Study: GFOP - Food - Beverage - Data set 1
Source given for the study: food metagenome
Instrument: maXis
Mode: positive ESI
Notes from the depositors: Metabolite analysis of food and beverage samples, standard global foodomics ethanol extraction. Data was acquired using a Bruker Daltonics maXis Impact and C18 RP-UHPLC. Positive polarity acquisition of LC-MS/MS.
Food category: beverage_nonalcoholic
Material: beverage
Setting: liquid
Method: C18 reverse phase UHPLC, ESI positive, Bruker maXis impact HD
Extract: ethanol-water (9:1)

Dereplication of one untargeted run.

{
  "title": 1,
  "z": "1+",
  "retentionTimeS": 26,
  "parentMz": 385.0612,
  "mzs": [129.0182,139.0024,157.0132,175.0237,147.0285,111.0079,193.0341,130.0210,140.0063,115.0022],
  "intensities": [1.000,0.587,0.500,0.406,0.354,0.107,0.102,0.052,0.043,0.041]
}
The ion is C12H17O14+. Class: Carboxylic acids and derivatives. (p = 1.00).
Annotated peaks: m/z 193.0341 C6H9O7+; m/z 175.0237 C6H7O6+; m/z 157.0132 C6H5O5+; m/z 147.0285 C5H7O5+; m/z 129.0182 C5H5O4+; m/z 115.0022 C4H3O4+; m/z 111.0079 C5H3O3+

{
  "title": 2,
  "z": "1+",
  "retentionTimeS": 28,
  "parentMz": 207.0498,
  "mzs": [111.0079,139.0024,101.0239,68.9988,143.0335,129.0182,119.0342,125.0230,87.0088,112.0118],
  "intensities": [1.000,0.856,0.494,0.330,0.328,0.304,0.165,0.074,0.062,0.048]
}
Ion C7H11O7+, likely [M+H]+ of C7H10O7; structure open. Class: Carboxylic acids and derivatives. (p = 1.00).
Annotated peaks: m/z 143.0335 C6H7O4+ (CH2O2 + H2O lost); m/z 129.0182 C5H5O4+ (C2H6O3 lost); m/z 125.0230 C6H5O3+ (CH6O4 lost); m/z 119.0342 C4H7O4+ (C3H4O3 lost); m/z 111.0079 C5H3O3+ (C2H8O4 lost); m/z 101.0239 C4H5O3+; m/z 87.0088 C3H3O3+; m/z 68.9988 C3HO2+
Structure candidates for C7H10O7 [M+H]+, most likely first: 2-hydroxy-2-(2-methoxy-2-oxoethyl)butanedioic acid, COC(=O)CC(O)(CC(=O)O)C(=O)O (0.37); 3-Hydroxy-3-(methoxycarbonyl)pentanedioic acid, COC(=O)C(O)(CC(=O)O)CC(=O)O (0.06); something else (0.57)

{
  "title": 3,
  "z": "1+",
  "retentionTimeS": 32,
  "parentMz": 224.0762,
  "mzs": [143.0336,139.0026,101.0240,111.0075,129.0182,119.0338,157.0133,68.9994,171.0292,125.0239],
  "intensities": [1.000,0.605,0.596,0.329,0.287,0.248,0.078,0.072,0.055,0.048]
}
Ion C7H14NO7+, likely [M+NH4]+ of C7H10O7; structure open. (p = 1.00).
Annotated peaks: m/z 171.0292 C7H7O5+ (2 H2O + NH3 lost); m/z 157.0133 C6H5O5+ (CH9NO2 lost); m/z 143.0336 C6H7O4+ (CH7NO3 lost); m/z 129.0182 C5H5O4+ (C2H9NO3 lost); m/z 125.0239 C6H5O3+ (CH9NO4 lost); m/z 119.0338 C4H7O4+; m/z 111.0075 C5H3O3+; m/z 101.0240 C4H5O3+
Structure candidates for C7H10O7 [M+NH4]+, most likely first: 3-Hydroxy-3-(methoxycarbonyl)pentanedioic acid, COC(=O)C(O)(CC(=O)O)CC(=O)O (0.27); 2-hydroxy-2-(2-methoxy-2-oxoethyl)butanedioic acid, COC(=O)CC(O)(CC(=O)O)C(=O)O (0.07); something else (0.66)

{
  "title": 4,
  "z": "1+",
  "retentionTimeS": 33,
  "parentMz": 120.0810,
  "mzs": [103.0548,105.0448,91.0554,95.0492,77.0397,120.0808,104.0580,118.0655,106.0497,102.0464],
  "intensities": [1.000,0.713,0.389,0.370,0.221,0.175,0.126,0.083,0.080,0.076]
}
The ion is C8H10N+. (p = 1.00).
Annotated peaks: m/z 120.0808 precursor; m/z 103.0548 C8H7+ (NH3 lost); m/z 91.0554 C7H7+ (CH3N lost); m/z 77.0397 C6H5+ (C2H5N lost)

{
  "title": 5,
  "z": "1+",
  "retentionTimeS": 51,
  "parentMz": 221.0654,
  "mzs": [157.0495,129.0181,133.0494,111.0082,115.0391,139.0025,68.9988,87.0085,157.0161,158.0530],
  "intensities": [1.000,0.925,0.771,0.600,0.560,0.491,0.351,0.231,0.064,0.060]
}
Ion C8H13O7+, likely [M+H]+ of C8H12O7; structure open. (p = 0.97).
Annotated peaks: m/z 157.0495 C7H9O4+ (CH2O2 + H2O lost); m/z 133.0494 C5H9O4+ (C3H4O3 lost); m/z 129.0181 C5H5O4+ (C3H8O3 lost); m/z 115.0391 C5H7O3+; m/z 111.0082 C5H3O3+; m/z 87.0085 C3H3O3+; m/z 68.9988 C3HO2+
Structure candidates for C8H12O7 [M+H]+, most likely first: 2-(2-ethoxy-2-oxoethyl)-2-hydroxybutanedioic acid, CCOC(=O)CC(O)(CC(=O)O)C(=O)O (0.40); Citronensauredimethylester, COC(=O)CC(O)(CC(=O)OC)C(=O)O (0.04); 3-ethoxycarbonyl-3-hydroxypentanedioic acid, CCOC(=O)C(O)(CC(=O)O)CC(=O)O (0.03); something else (0.53)

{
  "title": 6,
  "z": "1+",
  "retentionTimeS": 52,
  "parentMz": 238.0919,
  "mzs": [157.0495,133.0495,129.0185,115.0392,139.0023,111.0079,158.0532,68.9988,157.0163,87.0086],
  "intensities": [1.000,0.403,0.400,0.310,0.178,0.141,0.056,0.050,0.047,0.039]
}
Ion C8H16NO7+, likely [M+NH4]+ of C8H12O7; structure open. (p = 0.97).
Annotated peaks: m/z 157.0495 C7H9O4+ (CH7NO3 lost); m/z 133.0495 C5H9O4+; m/z 129.0185 C5H5O4+; m/z 115.0392 C5H7O3+; m/z 111.0079 C5H3O3+; m/z 68.9988 C3HO2+
Structure candidates for C8H12O7 [M+NH4]+, most likely first: 2-(2-ethoxy-2-oxoethyl)-2-hydroxybutanedioic acid, CCOC(=O)CC(O)(CC(=O)O)C(=O)O (0.24); 3-ethoxycarbonyl-3-hydroxypentanedioic acid, CCOC(=O)C(O)(CC(=O)O)CC(=O)O (0.06); something else (0.70)

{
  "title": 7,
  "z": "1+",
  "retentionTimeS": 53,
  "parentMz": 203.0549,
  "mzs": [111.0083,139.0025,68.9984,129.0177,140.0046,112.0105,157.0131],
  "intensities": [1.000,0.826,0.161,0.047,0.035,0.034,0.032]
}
Ion C8H11O6+, likely [M+H]+ of C8H10O6; structure open. (p = 0.90).
Annotated peaks: m/z 129.0177 C5H5O4+ (C3H6O2 lost); m/z 111.0083 C5H3O3+ (C3H8O3 lost); m/z 68.9984 C3HO2+
Structure candidates for C8H10O6 [M+H]+, most likely first: Ethyl aconitate, CCOC(=O)C=C(CC(=O)O)C(=O)O (0.30); 3-ethoxycarbonylpent-2-enedioic acid, CCOC(=O)C(=CC(=O)O)CC(=O)O (0.22); 2-(3-ethoxy-3-oxopropylidene)propanedioic acid, CCOC(=O)CC=C(C(=O)O)C(=O)O (0.05); something else (0.43)

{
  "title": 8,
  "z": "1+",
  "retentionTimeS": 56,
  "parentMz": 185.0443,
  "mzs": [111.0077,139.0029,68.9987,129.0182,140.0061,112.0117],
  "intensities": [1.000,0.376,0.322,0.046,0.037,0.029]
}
The ion is C8H9O5+. (p = 1.00).
Annotated peaks: m/z 129.0182 C5H5O4+ (C3H4O lost); m/z 111.0077 C5H3O3+ (C3H6O2 lost); m/z 68.9987 C3HO2+

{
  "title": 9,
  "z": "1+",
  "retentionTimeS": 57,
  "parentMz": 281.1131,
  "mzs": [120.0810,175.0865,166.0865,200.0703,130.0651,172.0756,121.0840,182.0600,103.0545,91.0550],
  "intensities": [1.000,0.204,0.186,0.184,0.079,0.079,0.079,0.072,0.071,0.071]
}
Asp-Phe, NC(CC(=O)O)C(=O)NC(Cc1ccccc1)C(=O)O or a close isomer (C13H16N2O5, [M+H]+). (p = 0.99).
Annotated peaks: m/z 200.0703 C12H10NO2+ (CH7NO3 lost); m/z 182.0600 C12H8NO+ (CH9NO4 lost); m/z 175.0865 C10H11N2O+; m/z 172.0756 C11H10NO+; m/z 166.0865 C9H12NO2+; m/z 130.0651 C9H8N+; m/z 120.0810 C8H10N+; m/z 103.0545 C8H7+; m/z 91.0550 C7H7+
Structure candidates for C13H16N2O5 [M+H]+, most likely first: Asp-Phe, NC(CC(=O)O)C(=O)NC(Cc1ccccc1)C(=O)O (0.99); something else (0.01)

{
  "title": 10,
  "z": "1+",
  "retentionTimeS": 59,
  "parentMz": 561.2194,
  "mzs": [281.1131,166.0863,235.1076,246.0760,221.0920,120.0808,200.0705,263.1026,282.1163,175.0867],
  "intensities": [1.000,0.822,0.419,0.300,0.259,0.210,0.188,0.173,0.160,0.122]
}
The ion is C26H33N4O10+. (p = 1.00).
Annotated peaks: m/z 281.1131 C13H17N2O5+; m/z 263.1026 C13H15N2O4+; m/z 246.0760 C13H12NO4+; m/z 235.1076 C12H15N2O3+; m/z 221.0920 C11H13N2O3+; m/z 200.0705 C12H10NO2+; m/z 175.0867 C10H11N2O+; m/z 166.0863 C9H12NO2+; m/z 120.0808 C8H10N+

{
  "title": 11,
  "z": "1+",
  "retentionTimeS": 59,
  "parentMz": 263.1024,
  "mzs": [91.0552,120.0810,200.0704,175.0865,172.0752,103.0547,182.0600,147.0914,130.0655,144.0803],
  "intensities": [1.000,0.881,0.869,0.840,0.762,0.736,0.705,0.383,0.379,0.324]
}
The ion is C13H15N2O4+. Class: Carboxylic acids and derivatives. (p = 1.00).
Annotated peaks: m/z 200.0704 C12H10NO2+ (CH5NO2 lost); m/z 182.0600 C12H8NO+ (CH7NO3 lost); m/z 175.0865 C10H11N2O+ (C3H4O3 lost); m/z 172.0752 C11H10NO+ (C2H5NO3 lost); m/z 147.0914 C9H11N2+; m/z 144.0803 C10H10N+; m/z 130.0655 C9H8N+; m/z 120.0810 C8H10N+; m/z 103.0547 C8H7+; m/z 91.0552 C7H7+
Structure candidates, most likely first: Asp-Phe, NC(CC(=O)O)C(=O)NC(Cc1ccccc1)C(=O)O as [M+H-H2O]+ (0.30); O=C(O)CC1NC(=O)C(Cc2ccccc2)NC1=O as [M+H]+ (0.22); 6-amino-3-benzyl-1,4-oxazocane-2,5,8-trione, NC1CC(=O)OC(=O)C(Cc2ccccc2)NC1=O as [M+H]+ (0.04); NC(CC(=O)O)C(=O)NC1Cc2ccccc2C1=O as [M+H]+ (0.03); something else (0.41)

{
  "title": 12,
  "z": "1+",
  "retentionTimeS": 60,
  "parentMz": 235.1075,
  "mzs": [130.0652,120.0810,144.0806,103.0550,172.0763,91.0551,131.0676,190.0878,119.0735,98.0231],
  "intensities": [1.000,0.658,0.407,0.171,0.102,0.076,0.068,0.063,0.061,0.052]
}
The ion is C12H15N2O3+. May be an in-source fragment. (p = 0.99).
Annotated peaks: m/z 190.0878 C11H12NO2+ (CH3NO lost); m/z 172.0763 C11H10NO+ (CH5NO2 lost); m/z 144.0806 C10H10N+ (C2H5NO3 lost); m/z 130.0652 C9H8N+; m/z 120.0810 C8H10N+; m/z 103.0550 C8H7+; m/z 98.0231 C4H4NO2+; m/z 91.0551 C7H7+

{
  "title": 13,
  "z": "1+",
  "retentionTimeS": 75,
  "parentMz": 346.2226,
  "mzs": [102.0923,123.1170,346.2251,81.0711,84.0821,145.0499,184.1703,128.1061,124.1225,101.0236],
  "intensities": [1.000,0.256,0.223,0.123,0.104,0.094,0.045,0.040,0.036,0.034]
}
Ion C17H32NO6+, likely [M+H]+ of C17H31NO6; structure open. (p = 0.99).
Annotated peaks: m/z 346.2251 precursor; m/z 184.1703 C11H22NO+; m/z 145.0499 C6H9O4+; m/z 128.1061 C7H14NO+; m/z 123.1170 C9H15+; m/z 102.0923 C5H12NO+; m/z 84.0821 C5H10N+; m/z 81.0711 C6H9+
Structure candidates for C17H31NO6 [M+H]+, most likely first: CC1(C)CC(OC(=O)CCC(=O)OCCO)CC(C)(C)N1CCO (in silico) (0.16); CC1(C)CC(OCCOC(=O)CCC(=O)O)CC(C)(C)N1CCO (in silico) (0.05); something else (0.79)

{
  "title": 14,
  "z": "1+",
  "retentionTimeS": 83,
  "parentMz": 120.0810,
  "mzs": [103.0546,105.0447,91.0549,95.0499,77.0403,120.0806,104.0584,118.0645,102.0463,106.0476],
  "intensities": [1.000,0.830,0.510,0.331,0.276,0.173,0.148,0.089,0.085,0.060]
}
The ion is C8H10N+. (p = 1.00).
Annotated peaks: m/z 120.0806 precursor; m/z 103.0546 C8H7+ (NH3 lost); m/z 91.0549 C7H7+ (CH3N lost); m/z 77.0403 C6H5+ (C2H5N lost)

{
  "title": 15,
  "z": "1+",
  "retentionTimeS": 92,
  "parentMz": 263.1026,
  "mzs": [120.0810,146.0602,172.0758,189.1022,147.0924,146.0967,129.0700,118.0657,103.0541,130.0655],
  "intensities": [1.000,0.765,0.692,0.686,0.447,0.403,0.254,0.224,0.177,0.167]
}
Ion C13H15N2O4+, likely [M+H]+ of C13H14N2O4; structure open. (p = 0.98).
Annotated peaks: m/z 189.1022 C11H13N2O+ (C2H2O3 lost); m/z 172.0758 C11H10NO+ (C2H5NO3 lost); m/z 147.0924 C9H11N2+; m/z 146.0967 C10H12N+; m/z 146.0602 C9H8NO+; m/z 130.0655 C9H8N+; m/z 129.0700 C10H9+; m/z 120.0810 C8H10N+; m/z 118.0657 C8H8N+; m/z 103.0541 C8H7+
Structure candidates for C13H14N2O4 [M+H]+, most likely first: O=C(O)CC1NC(=O)C(Cc2ccccc2)NC1=O (0.11); 2-(3-amino-2,5-dioxopyrrolidin-1-yl)-3-phenylpropanoic acid, NC1CC(=O)N(C(Cc2ccccc2)C(=O)O)C1=O (0.06); 6-amino-3-benzyl-1,4-oxazocane-2,5,8-trione, NC1CC(=O)OC(=O)C(Cc2ccccc2)NC1=O (0.04); something else (0.79)

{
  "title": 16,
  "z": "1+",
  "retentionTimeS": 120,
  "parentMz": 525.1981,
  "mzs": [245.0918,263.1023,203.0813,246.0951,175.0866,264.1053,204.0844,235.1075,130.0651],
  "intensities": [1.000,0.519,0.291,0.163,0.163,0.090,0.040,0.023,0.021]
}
The ion is C26H29N4O8+. Class: Carboxylic acids and derivatives. (p = 1.00).
Annotated peaks: m/z 263.1023 C13H15N2O4+; m/z 245.0918 C13H13N2O3+; m/z 203.0813 C11H11N2O2+; m/z 175.0866 C10H11N2O+

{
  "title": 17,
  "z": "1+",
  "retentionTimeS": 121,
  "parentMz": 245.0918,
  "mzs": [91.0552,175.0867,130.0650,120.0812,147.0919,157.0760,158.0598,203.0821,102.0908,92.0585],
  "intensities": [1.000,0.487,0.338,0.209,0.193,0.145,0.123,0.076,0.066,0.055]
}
The ion is C13H13N2O3+. (p = 0.99).
Annotated peaks: m/z 203.0821 C11H11N2O2+ (C2H2O lost); m/z 175.0867 C10H11N2O+ (C3H2O2 lost); m/z 158.0598 C10H8NO+ (C3H5NO2 lost); m/z 157.0760 C10H9N2+ (C3H4O3 lost); m/z 147.0919 C9H11N2+ (C4H2O3 lost); m/z 130.0650 C9H8N+; m/z 120.0812 C8H10N+; m/z 91.0552 C7H7+

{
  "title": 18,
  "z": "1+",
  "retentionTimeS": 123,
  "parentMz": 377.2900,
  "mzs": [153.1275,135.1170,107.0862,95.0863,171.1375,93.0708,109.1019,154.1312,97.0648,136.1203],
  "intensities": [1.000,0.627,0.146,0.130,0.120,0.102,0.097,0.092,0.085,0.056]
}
The ion is C20H41O6+. (p = 1.00).
Annotated peaks: m/z 171.1375 C10H19O2+; m/z 153.1275 C10H17O+; m/z 135.1170 C10H15+; m/z 109.1019 C8H13+; m/z 107.0862 C8H11+; m/z 97.0648 C6H9O+; m/z 95.0863 C7H11+; m/z 93.0708 C7H9+
Structure candidates for C10H20O3 [2M+H]+, most likely first: p-Menthane-1,2,8-triol, CC(C)(O)C1CCC(C)(O)C(O)C1 (0.17); Mullilam diol, CC(C)C1(O)CCC(C)(O)C(O)C1 (0.07); 4-(2-hydroxypropan-2-yl)-1-methylcyclohexane-1,3-diol, CC1(O)CCC(C(C)(C)O)C(O)C1 (0.03); something else (0.73)

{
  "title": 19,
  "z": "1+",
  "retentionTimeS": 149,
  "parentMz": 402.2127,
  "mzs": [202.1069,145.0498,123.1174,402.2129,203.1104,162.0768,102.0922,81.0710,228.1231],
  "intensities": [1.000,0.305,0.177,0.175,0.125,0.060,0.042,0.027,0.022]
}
Ion C19H32NO8+, likely [M+H]+ of C19H31NO8; structure open. (p = 0.98).
Annotated peaks: m/z 402.2129 precursor; m/z 202.1069 C9H16NO4+; m/z 162.0768 C6H12NO4+; m/z 145.0498 C6H9O4+; m/z 123.1174 C9H15+; m/z 102.0922 C5H12NO+
Structure candidates for C19H31NO8 [M+H]+, most likely first: CC1(C)CC(OC(=O)CCC(=O)O)CC(C)(C)N1CCOC(=O)CCC(=O)O (in silico) (0.22); something else (0.78)

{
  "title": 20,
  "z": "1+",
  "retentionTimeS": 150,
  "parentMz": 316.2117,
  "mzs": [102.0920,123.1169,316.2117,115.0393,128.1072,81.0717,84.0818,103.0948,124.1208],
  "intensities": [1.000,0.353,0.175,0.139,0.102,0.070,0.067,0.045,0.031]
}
Ion C16H30NO5+, likely [M+H]+ of C16H29NO5; structure open. (p = 0.92).
Annotated peaks: m/z 316.2117 precursor; m/z 128.1072 C7H14NO+; m/z 123.1169 C9H15+; m/z 115.0393 C5H7O3+; m/z 102.0920 C5H12NO+; m/z 84.0818 C5H10N+; m/z 81.0717 C6H9+
Structure candidates for C16H29NO5 [M+H]+, most likely first: COC(=O)CCC(=O)OCCN1C(C)(C)CC(O)CC1(C)C (0.11); CC1(C)CC(OC(=O)CCCC(=O)O)CC(C)(C)N1CCO (in silico) (0.03); COC(=O)CCC(=O)OC1CC(C)(C)N(CCO)C(C)(C)C1 (in silico) (0.03); something else (0.83)

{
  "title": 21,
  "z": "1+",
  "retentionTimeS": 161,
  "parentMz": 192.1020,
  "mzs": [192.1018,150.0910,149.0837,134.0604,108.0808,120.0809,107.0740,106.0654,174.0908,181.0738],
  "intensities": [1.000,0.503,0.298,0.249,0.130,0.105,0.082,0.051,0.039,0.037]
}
The ion is C11H14NO2+. (p = 1.00).
Annotated peaks: m/z 192.1018 precursor; m/z 174.0908 C11H12NO+ (H2O lost); m/z 150.0910 C9H12NO+ (C2H2O lost); m/z 134.0604 C8H8NO+ (C3H6O lost); m/z 120.0809 C8H10N+ (C3H4O2 lost); m/z 108.0808 C7H10N+ (C4H4O2 lost); m/z 106.0654 C7H8N+ (C4H6O2 lost)

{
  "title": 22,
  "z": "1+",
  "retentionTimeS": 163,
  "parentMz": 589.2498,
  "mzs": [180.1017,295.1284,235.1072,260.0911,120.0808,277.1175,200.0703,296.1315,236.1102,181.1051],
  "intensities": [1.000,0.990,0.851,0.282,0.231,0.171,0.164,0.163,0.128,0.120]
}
The ion is C28H37N4O10+. (p = 1.00).
Annotated peaks: m/z 260.0911 C14H14NO4+; m/z 235.1072 C12H15N2O3+; m/z 200.0703 C12H10NO2+; m/z 180.1017 C10H14NO2+; m/z 120.0808 C8H10N+

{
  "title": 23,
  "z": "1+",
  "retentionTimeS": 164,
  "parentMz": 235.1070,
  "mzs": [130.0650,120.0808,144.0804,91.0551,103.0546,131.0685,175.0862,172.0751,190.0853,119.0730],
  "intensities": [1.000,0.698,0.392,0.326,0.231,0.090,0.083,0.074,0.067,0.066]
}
The ion is C12H15N2O3+. (p = 0.99).
Annotated peaks: m/z 190.0853 C11H12NO2+ (CH3NO lost); m/z 175.0862 C10H11N2O+ (C2H4O2 lost); m/z 172.0751 C11H10NO+ (CH5NO2 lost); m/z 144.0804 C10H10N+ (C2H5NO3 lost); m/z 130.0650 C9H8N+; m/z 120.0808 C8H10N+; m/z 103.0546 C8H7+; m/z 91.0551 C7H7+
Structure candidates for C12H14N2O3 [M+H]+, most likely first: 2-benzyl-6-oxo-1,3-diazinane-4-carboxylic acid, O=C1CC(C(=O)O)NC(Cc2ccccc2)N1 (0.07); O=C(O)CC1NCC(c2ccccc2)NC1=O (in silico) (0.05); something else (0.88)

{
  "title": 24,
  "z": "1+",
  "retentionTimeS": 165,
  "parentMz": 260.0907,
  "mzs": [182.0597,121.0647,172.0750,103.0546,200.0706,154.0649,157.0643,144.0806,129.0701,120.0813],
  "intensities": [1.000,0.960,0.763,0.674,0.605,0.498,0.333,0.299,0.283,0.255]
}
Ion C14H14NO4+, likely [M+H]+ of C14H13NO4; structure open. Class: Carboxylic acids and derivatives. (p = 0.99).
Annotated peaks: m/z 200.0706 C12H10NO2+ (C2H4O2 lost); m/z 182.0597 C12H8NO+ (C2H6O3 lost); m/z 172.0750 C11H10NO+ (C3H4O3 lost); m/z 157.0643 C11H9O+; m/z 154.0649 C11H8N+; m/z 144.0806 C10H10N+; m/z 129.0701 C10H9+; m/z 121.0647 C8H9O+; m/z 120.0813 C8H10N+; m/z 103.0546 C8H7+
Structure candidates for C14H13NO4 [M+H]+, most likely first: methyl 2-(2,5-dioxopyrrol-1-yl)-3-phenylpropanoate, COC(=O)C(Cc1ccccc1)N1C(=O)C=CC1=O (0.39); something else (0.61)

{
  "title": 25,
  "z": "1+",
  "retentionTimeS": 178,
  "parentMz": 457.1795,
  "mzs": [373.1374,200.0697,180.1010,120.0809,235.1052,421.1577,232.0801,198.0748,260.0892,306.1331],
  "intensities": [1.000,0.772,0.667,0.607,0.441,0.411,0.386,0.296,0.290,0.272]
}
Ion C20H29N2O10+, likely [M+H]+ of C20H28N2O10; structure open. (p = 0.97).
Annotated peaks: m/z 421.1577 C20H25N2O8+ (2 H2O lost); m/z 373.1374 C19H21N2O6+ (CH8O4 lost); m/z 306.1331 C16H20NO5+; m/z 232.0801 C9H14NO6+; m/z 200.0697 C12H10NO2+; m/z 198.0748 C9H12NO4+; m/z 180.1010 C10H14NO2+; m/z 120.0809 C8H10N+
Structure candidates for C20H28N2O10 [M+H]+, most likely first: COC(=O)C(Cc1ccccc1)NC(=O)C(CC(=O)O)NCC(=O)C(O)C(O)C(O)CO (in silico) (0.17); COC(=O)C(Cc1ccccc1)NC(=O)C(N)CC(=O)OC(C=O)C(O)C(O)C(O)CO (0.05); COC(=O)C(Cc1ccccc1)NC(=O)C(N)CC(=O)OCC(=O)C(O)C(O)C(O)CO (0.03); something else (0.75)

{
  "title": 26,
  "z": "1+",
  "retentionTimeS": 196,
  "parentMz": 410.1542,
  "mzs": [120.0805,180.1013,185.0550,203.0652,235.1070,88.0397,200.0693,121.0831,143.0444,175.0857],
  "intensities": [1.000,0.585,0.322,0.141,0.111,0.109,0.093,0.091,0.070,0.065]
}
Ion C18H24N3O8+, likely [M+H]+ of C18H23N3O8; structure open. (p = 1.00).
Annotated peaks: m/z 235.1070 C12H15N2O3+; m/z 203.0652 C7H11N2O5+; m/z 200.0693 C12H10NO2+; m/z 185.0550 C7H9N2O4+; m/z 180.1013 C10H14NO2+; m/z 175.0857 C10H11N2O+; m/z 143.0444 C5H7N2O3+; m/z 120.0805 C8H10N+; m/z 88.0397 C3H6NO2+
Structure candidates for C18H23N3O8 [M+H]+, most likely first: COC(=O)C(Cc1ccccc1)NC(=O)C(CC(=O)O)NC(=O)C(N)CC(=O)O (in silico) (0.23); something else (0.77)

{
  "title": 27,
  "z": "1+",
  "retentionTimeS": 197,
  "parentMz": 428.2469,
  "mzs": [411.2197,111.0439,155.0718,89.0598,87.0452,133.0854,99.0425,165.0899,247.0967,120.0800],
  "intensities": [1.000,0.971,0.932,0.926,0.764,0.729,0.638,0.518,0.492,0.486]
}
The ion is C18H38NO10+. (p = 0.99).
Annotated peaks: m/z 411.2197 C18H35O10+ (NH3 lost); m/z 165.0899 C10H13O2+; m/z 155.0718 C8H11O3+; m/z 111.0439 C6H7O2+; m/z 99.0425 C5H7O2+; m/z 89.0598 C4H9O2+; m/z 87.0452 C4H7O2+

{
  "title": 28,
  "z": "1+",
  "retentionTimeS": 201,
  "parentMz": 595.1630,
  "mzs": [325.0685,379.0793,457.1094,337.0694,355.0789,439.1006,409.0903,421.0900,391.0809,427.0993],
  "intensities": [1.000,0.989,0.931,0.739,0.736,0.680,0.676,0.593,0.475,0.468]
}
The ion is C27H31O15+. (p = 1.00).
Annotated peaks: m/z 457.1094 C23H21O10+; m/z 427.0993 C22H19O9+; m/z 355.0789 C19H15O7+; m/z 337.0694 C19H13O6+

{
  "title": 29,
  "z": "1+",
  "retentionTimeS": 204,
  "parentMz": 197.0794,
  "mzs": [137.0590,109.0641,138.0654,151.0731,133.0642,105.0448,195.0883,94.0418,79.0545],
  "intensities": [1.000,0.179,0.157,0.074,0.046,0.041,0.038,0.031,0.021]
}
Ion C10H13O4+, likely [M+H]+ of C10H12O4; structure open. (p = 0.94).
Annotated peaks: m/z 137.0590 C8H9O2+ (C2H4O2 lost); m/z 133.0642 C9H9O+ (CH2O2 + H2O lost); m/z 109.0641 C7H9O+ (C3H4O3 lost)

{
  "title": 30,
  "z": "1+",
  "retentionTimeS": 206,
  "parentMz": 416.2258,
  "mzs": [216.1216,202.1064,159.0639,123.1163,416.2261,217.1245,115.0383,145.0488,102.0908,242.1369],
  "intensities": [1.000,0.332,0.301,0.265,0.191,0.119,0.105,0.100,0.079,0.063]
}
Ion C20H34NO8+, likely [M+H]+ of C20H33NO8; structure open. (p = 0.98).
Annotated peaks: m/z 416.2261 precursor; m/z 242.1369 C12H20NO4+; m/z 216.1216 C10H18NO4+; m/z 202.1064 C9H16NO4+; m/z 159.0639 C7H11O4+; m/z 145.0488 C6H9O4+; m/z 123.1163 C9H15+; m/z 115.0383 C5H7O3+; m/z 102.0908 C5H12NO+
Structure candidates for C20H33NO8 [M+H]+, most likely first: COC(=O)CCC(=O)OCCN1C(C)(C)CC(OC(=O)CCC(=O)O)CC1(C)C (in silico) (0.17); something else (0.83)

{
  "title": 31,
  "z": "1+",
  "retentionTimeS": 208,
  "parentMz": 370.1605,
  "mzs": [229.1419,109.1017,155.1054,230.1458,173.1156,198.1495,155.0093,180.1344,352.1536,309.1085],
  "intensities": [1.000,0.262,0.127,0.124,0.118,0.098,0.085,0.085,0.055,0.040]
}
The ion is C14H29NO8P+. Class: Glycerophospholipids. (p = 0.99).
Annotated peaks: m/z 352.1536 C14H27NO7P+ (H2O lost); m/z 229.1419 C12H21O4+; m/z 198.1495 C11H20NO2+; m/z 173.1156 C9H17O3+; m/z 155.1054 C9H15O2+; m/z 155.0093 C3H8O5P+; m/z 109.1017 C8H13+

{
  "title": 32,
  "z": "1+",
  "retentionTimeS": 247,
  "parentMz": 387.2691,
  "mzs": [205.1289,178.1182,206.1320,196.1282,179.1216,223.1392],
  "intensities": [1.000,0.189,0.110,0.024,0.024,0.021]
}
The ion is C20H36N4NaO2+. (p = 0.98).
Annotated peaks: m/z 205.1289 C10H18N2NaO+

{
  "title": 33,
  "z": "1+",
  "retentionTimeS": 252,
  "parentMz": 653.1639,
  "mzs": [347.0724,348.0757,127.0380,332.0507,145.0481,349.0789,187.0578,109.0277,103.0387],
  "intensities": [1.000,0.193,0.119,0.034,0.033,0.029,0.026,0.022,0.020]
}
The ion is C29H33O17+. (p = 1.00).
Annotated peaks: m/z 127.0380 C6H7O3+

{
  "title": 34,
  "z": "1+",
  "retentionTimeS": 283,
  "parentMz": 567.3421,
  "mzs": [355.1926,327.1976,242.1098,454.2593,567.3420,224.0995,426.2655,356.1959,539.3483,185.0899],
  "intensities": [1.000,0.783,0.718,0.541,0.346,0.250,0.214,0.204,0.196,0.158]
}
Ion C27H47N6O7+, likely [M+H]+ of C27H46N6O7; structure open. (p = 0.98).
Annotated peaks: m/z 454.2593 C22H36N3O7+; m/z 355.1926 C11H27N6O7+; m/z 242.1098 C5H16N5O6+; m/z 224.0995 C5H14N5O5+
Structure candidates for C27H46N6O7 [M+H]+, most likely first: Cyclo(glycylleucylvalylleucylprolylseryl), CC(C)CC1N=C(O)C(C(C)C)N=C(O)C(CC(C)C)N=C(O)CN=C(O)C(CO)N=C(O)C2CCCN2C1=O (0.09); CCC(C)C1NC(=O)CNC(=O)C(CO)NC(=O)C2CCCN2C(=O)C(C(C)CC)NC(=O)C(C(C)C)NC1=O (in silico) (0.06); something else (0.85)

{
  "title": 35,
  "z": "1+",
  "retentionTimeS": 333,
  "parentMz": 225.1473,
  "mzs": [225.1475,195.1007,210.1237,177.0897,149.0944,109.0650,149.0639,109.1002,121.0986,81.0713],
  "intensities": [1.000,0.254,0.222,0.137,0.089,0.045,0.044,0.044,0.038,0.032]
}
Ion C13H21O3+, likely [M+H]+ of C13H20O3; structure open. Class: Pyrans. (p = 0.97).
Annotated peaks: m/z 225.1475 precursor; m/z 195.1007 C11H15O3+ (C2H6 lost); m/z 177.0897 C11H13O2+ (C2H8O lost); m/z 149.0944 C10H13O+ (C3H8O2 lost); m/z 109.1002 C8H13+; m/z 109.0650 C7H9O+; m/z 81.0713 C6H9+

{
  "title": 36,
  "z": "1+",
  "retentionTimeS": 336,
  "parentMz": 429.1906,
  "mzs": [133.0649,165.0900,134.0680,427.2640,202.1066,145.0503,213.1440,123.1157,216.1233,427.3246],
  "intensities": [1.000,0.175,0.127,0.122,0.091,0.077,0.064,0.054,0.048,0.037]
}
The ion is C24H29O7+. Another ion of the same compound would help confirm this. (p = 0.94).
Annotated peaks: m/z 165.0900 C10H13O2+; m/z 145.0503 C6H9O4+; m/z 133.0649 C9H9O+; m/z 123.1157 C9H15+

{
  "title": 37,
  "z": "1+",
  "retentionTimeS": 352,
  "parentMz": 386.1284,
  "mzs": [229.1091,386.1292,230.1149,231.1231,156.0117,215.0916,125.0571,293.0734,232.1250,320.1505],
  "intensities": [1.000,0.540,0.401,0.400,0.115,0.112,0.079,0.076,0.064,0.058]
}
Ion C18H20N5O3S+, likely [M+H]+ of C18H19N5O3S; structure open. (p = 0.98).
Annotated peaks: m/z 386.1292 precursor; m/z 320.1505 C18H18N5O+ (H2O2S lost); m/z 229.1091 C12H13N4O+; m/z 156.0117 C6H6NO2S+
Structure candidates for C18H19N5O3S [M+H]+, most likely first: Nc1ccc(S(=O)(=O)Nc2nc3ccccc3nc2N2CCOCC2)cc1 (0.11); something else (0.89)

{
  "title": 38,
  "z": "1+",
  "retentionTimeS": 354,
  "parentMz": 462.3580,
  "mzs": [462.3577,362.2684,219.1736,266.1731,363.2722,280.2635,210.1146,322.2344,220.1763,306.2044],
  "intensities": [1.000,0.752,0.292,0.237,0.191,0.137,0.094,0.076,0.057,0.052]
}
Ion C28H48NO4+, likely [M+H]+ of C28H47NO4; structure open. (p = 0.98).
Annotated peaks: m/z 462.3577 precursor; m/z 362.2684 C22H36NO3+; m/z 322.2344 C19H32NO3+; m/z 306.2044 C18H28NO3+; m/z 280.2635 C18H34NO+; m/z 266.1731 C15H24NO3+; m/z 219.1736 C15H23O+; m/z 210.1146 C11H16NO3+
Structure candidates for C28H47NO4 [M+H]+, most likely first: CC(C)(C)c1cc(CCC(=O)OCCN2C(C)(C)CC(O)CC2(C)C)cc(C(C)(C)C)c1O (in silico) (0.18); CC(C)(C)c1cc(CCC(=O)OC2CC(C)(C)N(CCO)C(C)(C)C2)cc(C(C)(C)C)c1O (0.06); CCCCc1cc(CCC(=O)OCCN2C(C)(C)CC(O)CC2(C)C)cc(CCCC)c1O (0.05); something else (0.71)
